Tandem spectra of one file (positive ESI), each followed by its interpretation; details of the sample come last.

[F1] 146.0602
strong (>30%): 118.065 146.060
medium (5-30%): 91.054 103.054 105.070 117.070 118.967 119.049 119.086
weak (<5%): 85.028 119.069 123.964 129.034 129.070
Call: The ion is C9H8NO+. Estimated probability 1.00. Observed at 0.2 min.
Peak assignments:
  m/z 91.054 C7H7+ loss of C2HNO
  m/z 103.054 C8H7+ loss of HNCO
  m/z 118.065 C8H8N+ loss of CO
  m/z 119.049 C8H7O+ loss of HCN
  m/z 146.060 C9H8NO+ precursor

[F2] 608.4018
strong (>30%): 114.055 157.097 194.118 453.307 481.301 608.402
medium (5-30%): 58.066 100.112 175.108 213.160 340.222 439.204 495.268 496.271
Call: C31H54N5O7+; most likely C31H53N5O7 as [M+H]+. No structure assigned. Estimated probability 0.95. Observed at 0.2 min.
Peak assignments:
  m/z 58.066 C3H8N+
  m/z 100.112 C6H14N+
  m/z 114.055 C5H8NO2+
  m/z 157.097 C7H13N2O2+
  m/z 175.108 C7H15N2O3+
  m/z 194.118 C11H16NO2+
  m/z 213.160 C11H21N2O2+
  m/z 340.222 C17H30N3O4+
  m/z 453.307 C23H41N4O5+
  m/z 481.301 C24H41N4O6+
  m/z 495.268 C23H37N5O7+•
  m/z 608.402 C31H54N5O7+ precursor
Chance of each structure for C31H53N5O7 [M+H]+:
  CCC(C)C1NC(=O)C2CCCN2C(=O)C(C(C)CC)OC(=O)CCNC(=O)C(C)N(C)C(=O)C(C(C)CC)N(C)C1=O (0.07)
  CCC(C)C1N=C(O)C2CCCN2C(=O)C(CC(C)C)OC(=O)CCN=C(O)C(C)N(C)C(=O)C(C(C)CC)N(C)C1=O (0.06)
  not listed (0.87)

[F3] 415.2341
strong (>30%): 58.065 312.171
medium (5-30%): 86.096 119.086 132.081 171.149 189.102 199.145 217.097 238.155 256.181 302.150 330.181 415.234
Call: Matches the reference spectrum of Tentoxin. Formula C22H30N4O4, ion [M+H]+, structure CC(C)CC1NC(=O)C(C)N(C)C(=O)CNC(=O)C(=Cc2ccccc2)N(C)C1=O. Regioisomers cannot be ruled out by MS2. Observed at 0.1 min.
Peak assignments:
  m/z 58.065 C3H8N+
  m/z 86.096 C5H12N+
  m/z 132.081 C9H10N+
  m/z 171.149 C9H19N2O+
  m/z 189.102 C11H13N2O+
  m/z 199.145 C10H19N2O2+
  m/z 217.097 C12H13N2O2+
  m/z 238.155 C12H20N3O2+
  m/z 256.181 C16H22N3+
  m/z 302.150 C16H20N3O3+
  m/z 312.171 C18H22N3O2+
  m/z 330.181 C18H24N3O3+ loss of C4H7NO
  m/z 415.234 C22H31N4O4+ precursor

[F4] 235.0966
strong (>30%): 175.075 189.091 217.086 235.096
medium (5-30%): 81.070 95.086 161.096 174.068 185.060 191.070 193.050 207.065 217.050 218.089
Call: C13H15O4+; most likely C13H14O4 as [M+H]+. No structure assigned. Estimated probability 0.82. Observed at 0.1 min.
Peak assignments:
  m/z 81.070 C6H9+
  m/z 95.086 C7H11+
  m/z 161.096 C11H13O+ loss of C2H2O3
  m/z 174.068 C11H10O2+•
  m/z 175.075 C11H11O2+ loss of C2H4O2
  m/z 185.060 C12H9O2+ loss of CH6O2
  m/z 189.091 C12H13O2+ loss of CH2O2
  m/z 191.070 C11H11O3+ loss of C2H4O
  m/z 193.050 C10H9O4+ loss of C3H6
  m/z 207.065 C11H11O4+ loss of C2H4
  m/z 217.086 C13H13O3+ loss of H2O
  m/z 235.096 C13H15O4+ precursor

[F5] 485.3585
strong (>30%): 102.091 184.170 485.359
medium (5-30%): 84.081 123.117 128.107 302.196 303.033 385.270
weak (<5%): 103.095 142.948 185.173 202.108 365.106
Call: C26H49N2O6+; most likely C26H48N2O6 as [M+H]+. No structure assigned. Estimated probability 0.99. Observed at 0.3 min.
Peak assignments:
  m/z 84.081 C5H10N+
  m/z 102.091 C5H12NO+
  m/z 123.117 C9H15+
  m/z 128.107 C7H14NO+
  m/z 184.170 C11H22NO+
  m/z 202.108 C9H16NO4+
  m/z 302.196 C15H28NO5+
  m/z 385.270 C20H37N2O5+
  m/z 485.359 C26H49N2O6+ precursor
Chance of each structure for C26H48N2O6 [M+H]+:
  CC1(C)CC(OC(=O)CCC(=O)OC2CC(C)(C)N(CCO)C(C)(C)C2)CC(C)(C)N1CCO (0.31)
  CC1(C)CC(O)CC(C)(C)N1CCOC(=O)CCC(=O)OCCN1C(C)(C)CC(O)CC1(C)C (in silico) (0.05)
  CCON1C(C)(C)CC(OC(=O)CCC(=O)OC2CC(C)(C)N(OCC)C(C)(C)C2)CC1(C)C (0.04)
  CC(O)N1C(C)(C)CC(OC(=O)CCC(=O)OC2CC(C)(C)N(C(C)O)C(C)(C)C2)CC1(C)C (0.03)
  not listed (0.57)

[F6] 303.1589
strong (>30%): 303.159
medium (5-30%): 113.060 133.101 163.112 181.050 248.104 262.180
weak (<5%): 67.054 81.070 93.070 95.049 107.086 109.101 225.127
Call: The ion is C18H23O4+. Estimated probability 0.97. Observed at 0.1 min.
Peak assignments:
  m/z 67.054 C5H7+
  m/z 81.070 C6H9+
  m/z 93.070 C7H9+
  m/z 95.049 C6H7O+
  m/z 107.086 C8H11+
  m/z 109.101 C8H13+
  m/z 113.060 C6H9O2+
  m/z 133.101 C10H13+
  m/z 163.112 C11H15O+
  m/z 181.050 C9H9O4+
  m/z 225.127 C16H17O+ loss of C2H6O3
  m/z 248.104 C14H16O4+•
  m/z 303.159 C18H23O4+ precursor

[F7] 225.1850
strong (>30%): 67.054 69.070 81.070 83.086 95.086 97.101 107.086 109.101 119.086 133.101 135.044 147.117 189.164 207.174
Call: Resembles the [M+H-H2O]+ spectrum of 16-hydroxypalmitic acid (O=C(O)CCCCCCCCCCCCCCCO, m/z 255.2319); the precursor differs by -C2H6. 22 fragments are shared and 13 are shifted. Ion formula C14H25O2+. The link is tentative. Observed at 0.1 min.
Peak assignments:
  m/z 67.054 C5H7+
  m/z 69.070 C5H9+
  m/z 81.070 C6H9+
  m/z 83.086 C6H11+
  m/z 95.086 C7H11+
  m/z 97.101 C7H13+
  m/z 107.086 C8H11+
  m/z 109.101 C8H13+
  m/z 119.086 C9H11+
  m/z 147.117 C11H15+ loss of C3H10O2
  m/z 189.164 C14H21+ loss of 2 H2O
  m/z 207.174 C14H23O+ loss of H2O

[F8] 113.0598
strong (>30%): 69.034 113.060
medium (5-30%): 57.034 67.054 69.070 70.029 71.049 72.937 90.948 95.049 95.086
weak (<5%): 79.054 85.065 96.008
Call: The ion is C6H9O2+. Estimated probability 1.00. Observed at 0.1 min.
Peak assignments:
  m/z 57.034 C3H5O+ loss of C3H4O
  m/z 67.054 C5H7+ loss of CH2O2
  m/z 69.034 C4H5O+ loss of C2H4O
  m/z 69.070 C5H9+ loss of CO2
  m/z 71.049 C4H7O+ loss of C2H2O
  m/z 85.065 C5H9O+ loss of CO
  m/z 95.049 C6H7O+ loss of H2O
  m/z 113.060 C6H9O2+ precursor
Chance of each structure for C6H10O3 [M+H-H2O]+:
  (Hydroxyethyl)methacrylate, C=C(C)C(=O)OCCO (0.14)
  not listed (0.86)

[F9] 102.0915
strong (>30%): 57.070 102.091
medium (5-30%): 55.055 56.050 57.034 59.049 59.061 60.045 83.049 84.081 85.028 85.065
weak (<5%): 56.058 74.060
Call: The ion is C5H12NO+. Estimated probability 1.00. Observed at 0.1 min.
Peak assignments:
  m/z 55.055 C4H7+ loss of CH5NO
  m/z 56.050 C3H6N+ loss of C2H6O
  m/z 57.034 C3H5O+ loss of C2H7N
  m/z 57.070 C4H9+ loss of CH3NO
  m/z 59.049 C3H7O+ loss of C2H5N
  m/z 60.045 C2H6NO+ loss of C3H6
  m/z 74.060 C3H8NO+ loss of C2H4
  m/z 84.081 C5H10N+ loss of H2O
  m/z 85.065 C5H9O+ loss of NH3
  m/z 102.091 C5H12NO+ precursor

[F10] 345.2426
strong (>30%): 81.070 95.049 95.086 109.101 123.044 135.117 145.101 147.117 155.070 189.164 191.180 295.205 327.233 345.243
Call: The ion is C22H33O3+. Estimated probability 1.00. Observed at 0.2 min.
Peak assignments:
  m/z 81.070 C6H9+
  m/z 95.049 C6H7O+
  m/z 95.086 C7H11+
  m/z 109.101 C8H13+
  m/z 123.044 C7H7O2+
  m/z 135.117 C10H15+
  m/z 145.101 C11H13+
  m/z 147.117 C11H15+
  m/z 155.070 C8H11O3+
  m/z 189.164 C14H21+
  m/z 191.180 C14H23+
  m/z 295.205 C21H27O+ loss of CH6O2
  m/z 327.233 C22H31O2+ loss of H2O
  m/z 345.243 C22H33O3+ precursor

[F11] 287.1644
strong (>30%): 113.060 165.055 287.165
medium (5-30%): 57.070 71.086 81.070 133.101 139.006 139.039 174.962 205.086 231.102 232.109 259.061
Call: The ion is C18H23O3+. Estimated probability 0.99. Observed at 0.2 min.
Peak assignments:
  m/z 57.070 C4H9+
  m/z 71.086 C5H11+
  m/z 81.070 C6H9+
  m/z 113.060 C6H9O2+
  m/z 133.101 C10H13+
  m/z 139.039 C7H7O3+
  m/z 165.055 C9H9O3+
  m/z 205.086 C12H13O3+ loss of C6H10
  m/z 231.102 C14H15O3+ loss of C4H8
  m/z 232.109 C14H16O3+•
  m/z 287.165 C18H23O3+ precursor
Chance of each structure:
  COc1cc(C2C(C)C=CC3CC=CCC32)oc(=O)c1C as [M+H]+ (in silico) (0.07)
  prosolanapyrone II, CC=CC=CCCCCC=Cc1cc(OC)c(CO)c(=O)o1 as [M+H-H2O]+ (0.05)
  not listed (0.88)

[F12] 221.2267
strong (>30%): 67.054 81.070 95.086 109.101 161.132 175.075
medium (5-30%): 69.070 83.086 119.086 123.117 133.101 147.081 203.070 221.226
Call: The ion is C16H29+. Estimated probability 0.99. Observed at 0.1 min.
Peak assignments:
  m/z 67.054 C5H7+
  m/z 69.070 C5H9+
  m/z 81.070 C6H9+
  m/z 83.086 C6H11+
  m/z 95.086 C7H11+
  m/z 109.101 C8H13+
  m/z 123.117 C9H15+ loss of C7H14
  m/z 221.226 C16H29+ precursor
Chance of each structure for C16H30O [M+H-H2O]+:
  hexadeca-1,3-dien-6-ol, C=CC=CCC(O)CCCCCCCCCC (0.05)
  not listed (0.95)

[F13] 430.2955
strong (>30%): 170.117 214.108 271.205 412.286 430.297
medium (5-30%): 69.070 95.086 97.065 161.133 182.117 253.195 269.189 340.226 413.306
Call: Level 3: C26H39NO4 | [M+H]+ | CCC(C)c1c(O)c(C(=O)C2C3C(C)CC(C)CC3C=CC2C2(C)OC2C)c(O)n1C or isomer. Observed at 0.2 min.
Peak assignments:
  m/z 69.070 C5H9+
  m/z 95.086 C7H11+
  m/z 97.065 C6H9O+
  m/z 161.133 C12H17+
  m/z 170.117 C9H16NO2+
  m/z 182.117 C10H16NO2+
  m/z 214.108 C10H16NO4+
  m/z 412.286 C26H38NO3+ loss of H2O
  m/z 430.297 C26H40NO4+ precursor

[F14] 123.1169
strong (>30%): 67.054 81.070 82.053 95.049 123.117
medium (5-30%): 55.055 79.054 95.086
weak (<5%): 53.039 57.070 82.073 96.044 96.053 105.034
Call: The ion is C9H15+. Estimated probability 0.98. Observed at 0.1 min.
Peak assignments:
  m/z 53.039 C4H5+ loss of C5H10
  m/z 55.055 C4H7+ loss of C5H8
  m/z 67.054 C5H7+ loss of C4H8
  m/z 79.054 C6H7+ loss of C3H8
  m/z 81.070 C6H9+ loss of C3H6
  m/z 95.086 C7H11+ loss of C2H4
  m/z 123.117 C9H15+ precursor

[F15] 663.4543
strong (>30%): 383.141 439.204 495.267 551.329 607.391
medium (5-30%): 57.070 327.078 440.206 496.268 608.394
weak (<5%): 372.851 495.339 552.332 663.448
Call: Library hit: Tris(2,4-di-tert-butylphenyl)phosphate; C42H63O4P; [M+H]+; CC(C)(C)c1ccc(OP(=O)(Oc2ccc(C(C)(C)C)cc2C(C)(C)C)Oc2ccc(C(C)(C)C)cc2C(C)(C)C)c(C(C)(C)C)c1. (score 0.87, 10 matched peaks). Observed at 0.2 min.
Peak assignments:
  m/z 327.078 C18H16O4P+
  m/z 383.141 C22H24O4P+
  m/z 439.204 C26H32O4P+
  m/z 495.267 C30H40O4P+
  m/z 551.329 C34H48O4P+
  m/z 607.391 C38H56O4P+ loss of C4H8
  m/z 663.448 C42H64O4P+ precursor

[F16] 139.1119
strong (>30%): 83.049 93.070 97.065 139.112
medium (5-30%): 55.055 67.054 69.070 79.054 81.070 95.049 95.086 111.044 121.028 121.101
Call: The ion is C9H15O+. Estimated probability 1.00. Observed at 0.1 min.
Peak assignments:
  m/z 55.055 C4H7+ loss of C5H8O
  m/z 67.054 C5H7+ loss of C4H8O
  m/z 69.070 C5H9+ loss of C4H6O
  m/z 79.054 C6H7+ loss of C3H8O
  m/z 81.070 C6H9+ loss of C3H6O
  m/z 83.049 C5H7O+ loss of C4H8
  m/z 93.070 C7H9+ loss of C2H6O
  m/z 95.049 C6H7O+ loss of C3H8
  m/z 95.086 C7H11+ loss of C2H4O
  m/z 97.065 C6H9O+ loss of C3H6
  m/z 121.101 C9H13+ loss of H2O
  m/z 139.112 C9H15O+ precursor

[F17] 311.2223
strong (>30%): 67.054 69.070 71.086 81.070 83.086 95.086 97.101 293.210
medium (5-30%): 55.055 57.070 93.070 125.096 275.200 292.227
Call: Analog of FA 18:2;O; mass difference +13.9793, +O -H2. (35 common, 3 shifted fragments) Formula C18H30O4, [M+H]+. Suggests CH2 oxidized to a carbonyl. The scaffold is a hypothesis. Observed at 0.1 min.
Peak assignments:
  m/z 55.055 C4H7+
  m/z 57.070 C4H9+
  m/z 67.054 C5H7+
  m/z 69.070 C5H9+
  m/z 71.086 C5H11+
  m/z 81.070 C6H9+
  m/z 83.086 C6H11+
  m/z 93.070 C7H9+
  m/z 95.086 C7H11+
  m/z 97.101 C7H13+
  m/z 125.096 C8H13O+
  m/z 275.200 C18H27O2+ loss of 2 H2O
  m/z 293.210 C18H29O3+ loss of H2O

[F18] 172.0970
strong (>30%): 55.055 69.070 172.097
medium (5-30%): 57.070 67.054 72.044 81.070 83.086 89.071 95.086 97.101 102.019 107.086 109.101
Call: C8H14NO3+; most likely C8H13NO3 as [M+H]+. No structure assigned. Estimated probability 0.83. Observed at 0.1 min.
Peak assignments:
  m/z 55.055 C4H7+
  m/z 57.070 C4H9+
  m/z 67.054 C5H7+
  m/z 69.070 C5H9+
  m/z 72.044 C3H6NO+
  m/z 81.070 C6H9+ loss of C2H5NO3
  m/z 83.086 C6H11+ loss of C2H3NO3
  m/z 95.086 C7H11+ loss of CH3NO3
  m/z 97.101 C7H13+ loss of CHNO3
  m/z 102.019 C3H4NO3+ loss of C5H10
  m/z 172.097 C8H14NO3+ precursor

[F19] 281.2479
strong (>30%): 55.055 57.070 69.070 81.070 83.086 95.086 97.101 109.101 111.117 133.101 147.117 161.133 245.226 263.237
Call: The ion is C18H33O2+. Estimated probability 1.00. Observed at 0.2 min.
Peak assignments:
  m/z 55.055 C4H7+
  m/z 57.070 C4H9+
  m/z 69.070 C5H9+
  m/z 81.070 C6H9+
  m/z 83.086 C6H11+
  m/z 95.086 C7H11+
  m/z 97.101 C7H13+
  m/z 109.101 C8H13+
  m/z 111.117 C8H15+
  m/z 133.101 C10H13+
  m/z 147.117 C11H15+
  m/z 245.226 C18H29+ loss of 2 H2O
  m/z 263.237 C18H31O+ loss of H2O

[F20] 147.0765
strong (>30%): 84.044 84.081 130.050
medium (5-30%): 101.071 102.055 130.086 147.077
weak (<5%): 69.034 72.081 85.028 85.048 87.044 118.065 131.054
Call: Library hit: Glutamine; C5H10N2O3; [M+H]+; N=C(O)CCC(N)C(=O)O. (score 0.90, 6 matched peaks). Observed at 0.3 min.
Peak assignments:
  m/z 84.044 C4H6NO+ loss of CH5NO2
  m/z 85.028 C4H5O2+ loss of CH6N2O
  m/z 101.071 C4H9N2O+ loss of CH2O2
  m/z 102.055 C4H8NO2+ loss of CH3NO
  m/z 130.050 C5H8NO3+ loss of NH3
  m/z 147.077 C5H11N2O3+ precursor

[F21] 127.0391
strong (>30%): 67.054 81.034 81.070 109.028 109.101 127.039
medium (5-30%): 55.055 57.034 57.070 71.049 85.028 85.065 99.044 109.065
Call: The ion is C6H7O3+. Estimated probability 1.00. Observed at 0.1 min.
Peak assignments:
  m/z 55.055 C4H7+ loss of C2O3
  m/z 57.034 C3H5O+ loss of C3H2O2
  m/z 71.049 C4H7O+ loss of C2O2
  m/z 81.034 C5H5O+ loss of CH2O2
  m/z 85.028 C4H5O2+ loss of C2H2O
  m/z 99.044 C5H7O2+ loss of CO
  m/z 109.028 C6H5O2+ loss of H2O
  m/z 127.039 C6H7O3+ precursor

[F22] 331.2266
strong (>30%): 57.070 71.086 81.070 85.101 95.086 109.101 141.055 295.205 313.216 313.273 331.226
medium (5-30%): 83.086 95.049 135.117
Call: The ion is C21H31O3+. Estimated probability 1.00. Observed at 0.2 min.
Peak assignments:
  m/z 57.070 C4H9+
  m/z 71.086 C5H11+
  m/z 81.070 C6H9+
  m/z 83.086 C6H11+
  m/z 85.101 C6H13+
  m/z 95.049 C6H7O+
  m/z 95.086 C7H11+
  m/z 109.101 C8H13+
  m/z 135.117 C10H15+
  m/z 141.055 C7H9O3+
  m/z 295.205 C21H27O+ loss of 2 H2O
  m/z 313.216 C21H29O2+ loss of H2O
  m/z 331.226 C21H31O3+ precursor

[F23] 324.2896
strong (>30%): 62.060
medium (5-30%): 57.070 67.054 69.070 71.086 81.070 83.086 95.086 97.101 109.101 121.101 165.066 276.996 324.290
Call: Lipid: NAE 18:2 (C20H37NO2, [M+H]+). The chain is known only by its carbons and double bonds. Observed at 0.1 min.
Peak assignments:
  m/z 57.070 C4H9+
  m/z 62.060 C2H8NO+
  m/z 67.054 C5H7+
  m/z 69.070 C5H9+
  m/z 71.086 C5H11+
  m/z 81.070 C6H9+
  m/z 83.086 C6H11+
  m/z 95.086 C7H11+
  m/z 97.101 C7H13+
  m/z 109.101 C8H13+
  m/z 121.101 C9H13+
  m/z 324.290 C20H38NO2+ precursor

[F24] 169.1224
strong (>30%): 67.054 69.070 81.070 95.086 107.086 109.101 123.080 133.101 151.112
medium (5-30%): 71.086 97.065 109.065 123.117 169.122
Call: The ion is best explained as C10H17O2+. Observed at 0.1 min.
Peak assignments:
  m/z 67.054 C5H7+
  m/z 69.070 C5H9+
  m/z 71.086 C5H11+ loss of C5H6O2
  m/z 81.070 C6H9+ loss of C4H8O2
  m/z 95.086 C7H11+ loss of C3H6O2
  m/z 97.065 C6H9O+ loss of C4H8O
  m/z 107.086 C8H11+ loss of C2H6O2
  m/z 109.065 C7H9O+ loss of C3H8O
  m/z 109.101 C8H13+ loss of C2H4O2
  m/z 123.080 C8H11O+ loss of C2H6O
  m/z 123.117 C9H15+ loss of CH2O2
  m/z 133.101 C10H13+ loss of 2 H2O
  m/z 151.112 C10H15O+ loss of H2O
  m/z 169.122 C10H17O2+ precursor

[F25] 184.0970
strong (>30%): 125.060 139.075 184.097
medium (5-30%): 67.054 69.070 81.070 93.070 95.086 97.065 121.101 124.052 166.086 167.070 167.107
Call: The ion is C9H14NO3+. Estimated probability 1.00. Observed at 0.1 min.
Peak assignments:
  m/z 67.054 C5H7+
  m/z 69.070 C5H9+
  m/z 81.070 C6H9+
  m/z 93.070 C7H9+ loss of C2H5NO3
  m/z 95.086 C7H11+ loss of C2H3NO3
  m/z 97.065 C6H9O+ loss of C3H5NO2
  m/z 124.052 C7H8O2+•
  m/z 125.060 C7H9O2+ loss of C2H5NO
  m/z 139.075 C8H11O2+ loss of CH3NO
  m/z 166.086 C9H12NO2+ loss of H2O
  m/z 167.070 C9H11O3+ loss of NH3
  m/z 184.097 C9H14NO3+ precursor

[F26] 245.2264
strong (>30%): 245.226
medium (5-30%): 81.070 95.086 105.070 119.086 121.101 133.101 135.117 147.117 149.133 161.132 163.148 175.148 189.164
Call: Formula only (level 4): ion C18H29+; adduct uncertain. Observed at 0.1 min.
Peak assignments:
  m/z 81.070 C6H9+
  m/z 95.086 C7H11+
  m/z 105.070 C8H9+
  m/z 119.086 C9H11+
  m/z 121.101 C9H13+
  m/z 133.101 C10H13+
  m/z 135.117 C10H15+
  m/z 147.117 C11H15+ loss of C7H14
  m/z 149.133 C11H17+ loss of C7H12
  m/z 161.132 C12H17+ loss of C6H12
  m/z 163.148 C12H19+ loss of C6H10
  m/z 175.148 C13H19+ loss of C5H10
  m/z 189.164 C14H21+ loss of C4H8
  m/z 245.226 C18H29+ precursor

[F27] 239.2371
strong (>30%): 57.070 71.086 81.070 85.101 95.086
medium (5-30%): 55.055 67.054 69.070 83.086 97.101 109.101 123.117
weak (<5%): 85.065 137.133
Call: The ion is C16H31O+. Estimated probability 1.00. Observed at 0.0 min.
Peak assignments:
  m/z 55.055 C4H7+
  m/z 57.070 C4H9+
  m/z 67.054 C5H7+
  m/z 69.070 C5H9+
  m/z 71.086 C5H11+
  m/z 81.070 C6H9+
  m/z 83.086 C6H11+
  m/z 85.101 C6H13+
  m/z 95.086 C7H11+
  m/z 97.101 C7H13+
  m/z 109.101 C8H13+
  m/z 123.117 C9H15+

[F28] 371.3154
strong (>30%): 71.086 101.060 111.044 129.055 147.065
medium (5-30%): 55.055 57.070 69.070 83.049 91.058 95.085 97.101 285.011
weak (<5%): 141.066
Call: Formula C22H42O4, ion [M+H]+. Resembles Di(2-ethylhexyl) adipate (CCCCC(CC)COC(=O)CCCCC(=O)OCC(CC)CCCC) but not peak for peak; possibly an isomer. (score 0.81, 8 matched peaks). Observed at 0.1 min.
Peak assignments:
  m/z 55.055 C4H7+
  m/z 57.070 C4H9+
  m/z 71.086 C5H11+
  m/z 83.049 C5H7O+
  m/z 101.060 C5H9O2+
  m/z 111.044 C6H7O2+
  m/z 129.055 C6H9O3+
  m/z 147.065 C6H11O4+

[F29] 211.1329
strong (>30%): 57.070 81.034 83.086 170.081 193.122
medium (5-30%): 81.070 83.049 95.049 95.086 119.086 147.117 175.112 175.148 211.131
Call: The ion is C12H19O3+. Estimated probability 1.00. Observed at 0.1 min.
Peak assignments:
  m/z 57.070 C4H9+
  m/z 81.034 C5H5O+
  m/z 81.070 C6H9+
  m/z 83.049 C5H7O+
  m/z 83.086 C6H11+
  m/z 95.049 C6H7O+
  m/z 95.086 C7H11+
  m/z 119.086 C9H11+ loss of C3H8O3
  m/z 147.117 C11H15+ loss of CH2O2 + H2O
  m/z 175.112 C12H15O+ loss of 2 H2O
  m/z 193.122 C12H17O2+ loss of H2O
  m/z 211.131 C12H19O3+ precursor

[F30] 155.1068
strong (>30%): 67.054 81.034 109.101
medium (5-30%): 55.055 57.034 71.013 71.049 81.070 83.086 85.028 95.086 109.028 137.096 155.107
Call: C9H15O2+; most likely C9H14O2 as [M+H]+. No structure assigned. Estimated probability 0.76. Observed at 0.0 min.
Peak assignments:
  m/z 55.055 C4H7+
  m/z 57.034 C3H5O+ loss of C6H10O
  m/z 67.054 C5H7+ loss of C4H8O2
  m/z 71.013 C3H3O2+ loss of C6H12
  m/z 71.049 C4H7O+ loss of C5H8O
  m/z 81.034 C5H5O+ loss of C4H10O
  m/z 81.070 C6H9+ loss of C3H6O2
  m/z 83.086 C6H11+ loss of C3H4O2
  m/z 85.028 C4H5O2+ loss of C5H10
  m/z 95.086 C7H11+ loss of C2H4O2
  m/z 109.101 C8H13+ loss of CH2O2
  m/z 137.096 C9H13O+ loss of H2O
  m/z 155.107 C9H15O2+ precursor

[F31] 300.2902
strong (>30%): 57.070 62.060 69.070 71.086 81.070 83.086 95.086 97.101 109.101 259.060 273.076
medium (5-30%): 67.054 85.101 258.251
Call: [M+H]+ of NAE 16:0, C18H37NO2 (rule-based lipid annotation). The spectrum gives chain length, not branching or attachment site. Observed at 0.2 min.
Peak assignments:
  m/z 57.070 C4H9+
  m/z 62.060 C2H8NO+
  m/z 67.054 C5H7+
  m/z 69.070 C5H9+
  m/z 71.086 C5H11+
  m/z 81.070 C6H9+
  m/z 83.086 C6H11+
  m/z 85.101 C6H13+
  m/z 95.086 C7H11+
  m/z 97.101 C7H13+
  m/z 109.101 C8H13+

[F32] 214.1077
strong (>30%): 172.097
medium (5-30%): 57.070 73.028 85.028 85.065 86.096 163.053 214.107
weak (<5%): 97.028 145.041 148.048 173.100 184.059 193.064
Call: The ion is C10H16NO4+. Possibly formed in the source. Estimated probability 0.93. Observed at 0.2 min.
Peak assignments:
  m/z 57.070 C4H9+
  m/z 73.028 C3H5O2+
  m/z 85.028 C4H5O2+
  m/z 85.065 C5H9O+
  m/z 86.096 C5H12N+
  m/z 172.097 C8H14NO3+ loss of C2H2O
  m/z 214.107 C10H16NO4+ precursor

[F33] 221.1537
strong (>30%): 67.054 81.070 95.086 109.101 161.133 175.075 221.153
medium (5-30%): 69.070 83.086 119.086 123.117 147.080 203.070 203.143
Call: The ion is C14H21O2+. Estimated probability 1.00. Observed at 0.1 min.
Peak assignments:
  m/z 67.054 C5H7+
  m/z 69.070 C5H9+
  m/z 81.070 C6H9+
  m/z 83.086 C6H11+
  m/z 95.086 C7H11+
  m/z 109.101 C8H13+
  m/z 119.086 C9H11+
  m/z 123.117 C9H15+ loss of C5H6O2
  m/z 147.080 C10H11O+ loss of C4H10O
  m/z 161.133 C12H17+ loss of C2H4O2
  m/z 203.143 C14H19O+ loss of H2O
  m/z 221.153 C14H21O2+ precursor

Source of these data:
Source: Alternaria
Mass spectrometer: Q Exactive
Material: fungal culture extract
Time: 3 weeks
Extract: ethyl acetate
Method: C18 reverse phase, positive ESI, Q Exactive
Title: Chemical and Genetic Fungal Diversity
